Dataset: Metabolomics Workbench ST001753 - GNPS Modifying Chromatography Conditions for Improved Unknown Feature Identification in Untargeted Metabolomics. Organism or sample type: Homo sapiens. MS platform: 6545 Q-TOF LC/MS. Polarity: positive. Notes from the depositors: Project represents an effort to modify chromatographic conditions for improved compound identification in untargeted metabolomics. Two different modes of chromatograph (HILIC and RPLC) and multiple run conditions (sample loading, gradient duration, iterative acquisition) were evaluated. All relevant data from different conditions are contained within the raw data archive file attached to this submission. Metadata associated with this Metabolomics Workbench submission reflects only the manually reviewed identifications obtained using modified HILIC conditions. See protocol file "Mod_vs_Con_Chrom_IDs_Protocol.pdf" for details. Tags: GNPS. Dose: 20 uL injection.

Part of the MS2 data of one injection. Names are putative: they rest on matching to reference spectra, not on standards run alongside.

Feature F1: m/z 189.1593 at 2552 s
60.0814 | 17 "C3H10N+ protonated trimethylamine"
84.0810 | 100 "C5H10N+"
130.0858 | 16 "C6H12NO2+ (loss of C3H9N)"
189.1582 | 4 "C9H21N2O2+ (precursor)"
Annotation: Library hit: Nepsilon,nepsilon,nepsilon-trimethyllysine; C9H20N2O2; [M+H]+; C[N+](C)(C)CCCCC(N)C(=O)[O-].

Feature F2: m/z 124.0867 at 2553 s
41.0393 | 10 "C3H5+ (loss of C3H5N3)"
42.0340 | 100 "C2H4N+ (loss of C4H6N2)"
56.0481 | 8
67.0277 | 6
70.0642 | 8
80.0485 | 8 "C5H6N+ (loss of CH4N2)"
82.0651 | 10 "C5H8N+ (loss of CH2N2)"
83.0608 | 55 "C4H7N2+ (loss of C2H3N)"
96.0461 | 6
107.0577 | 12
109.0633 | 6
124.0869 | 85 "C6H10N3+ (precursor)"
Annotation: Level 3: related to the [M+H]+ ion of 2,3,5-Trimethylpyrazine, Cc1cnc(C)c(C)n1, with +N -CH (+0.9952 Da). That gives C6H9N3 ([M+H]+). The scaffold is a hypothesis.

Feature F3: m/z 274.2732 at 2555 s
41.0392 | 4 "C3H5+"
42.0333 | 2
43.0540 | 3 "C3H7+"
44.0495 | 4
45.0441 | 5
57.0699 | 8 "C4H9+"
70.0651 | 9
71.0852 | 4 "C5H11+"
72.0814 | 4
88.0762 | 15
89.0762 | 3
94.0333 | 2
95.0611 | 2
96.0434 | 2
97.0734 | 2
102.0925 | 4
106.0860 | 12
111.0434 | 1
113.0667 | 1
119.9427 | 3
125.1060 | 2
126.0551 | 3
128.0699 | 2
143.0492 | 2
156.0630 | 2
156.1021 | 2
173.1279 | 2
211.0684 | 4
226.2520 | 2 "C15H32N+ (loss of CH4O2)"
227.0742 | 3
230.2432 | 3
243.0816 | 2
243.9117 | 2
256.1768 | 3
256.2637 | 6 "C16H34NO+ (loss of H2O)"
274.2733 | 100 "C16H36NO2+ (precursor)"
Annotation: The ion is C16H36NO2+.

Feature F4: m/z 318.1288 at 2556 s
81.0320 | 8
81.0449 | 14 "C4H5N2+"
83.0603 | 5 "C4H7N2+"
95.0599 | 13 "C5H7N2+"
110.0709 | 12 "C5H8N3+"
122.0655 | 9
123.0536 | 4
124.0870 | 5 "C6H10N3+"
127.0372 | 7
138.0661 | 4 "C6H8N3O+"
154.0954 | 7
156.0764 | 27 "C6H10N3O2+"
173.0717 | 4 "C10H9N2O+"
174.1033 | 8 "C10H12N3+"
178.0961 | 4
190.0973 | 100 "C10H12N3O+"
191.0994 | 6
220.1083 | 17 "C11H14N3O2+ (loss of CH6O5)"
238.1187 | 48 "C11H16N3O3+ (loss of CH4O4)"
239.1183 | 5
256.1280 | 10 "C11H18N3O4+ (loss of CH2O3)"
270.2793 | 5
282.1087 | 5 "C12H16N3O5+ (loss of 2 H2O)"
Annotation: Likely formula C12H19N3O7 ([M+H]+, ion C12H20N3O7+). Class: Carboxylic acids and derivatives.
Structure candidates for C12H19N3O7 [M+H]+, most likely first: <small>D</small>-Fructose-<small>L</small>-histidine, O=C(O)C(Cc1cnc[nH]1)NCC(=O)C(O)C(O)C(O)CO: 20%; N-(1-Deoxy-1-fructosyl)histidine, O=C(O)C(Cc1c[nH]cn1)NCC1(O)OC(CO)C(O)C1O: 12%; O=C(O)C(Cc1cnc[nH]1)NCC1(O)OCC(O)C(O)C1O: 5%; none of these: 63%

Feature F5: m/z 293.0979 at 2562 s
60.0446 | 5 "C2H6NO+"
74.0608 | 5 "C3H8NO+"
86.0603 | 12 "C4H8NO+"
88.0389 | 9 "C3H6NO2+"
102.0546 | 5 "C4H8NO2+"
114.0547 | 10 "C5H8NO2+"
132.0653 | 100 "C5H10NO3+"
160.0596 | 81 "C6H10NO4+ (*CCN(CC(=O)O)CC(=O)O)"
Annotation: C10H16N2O8, seen as [M+H]+. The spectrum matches EDTA, O=C(O)CN(CCN(CC(=O)O)CC(=O)O)CC(=O)O (MSI level 2). (Organic acids and derivatives / Carboxylic acids and derivatives)
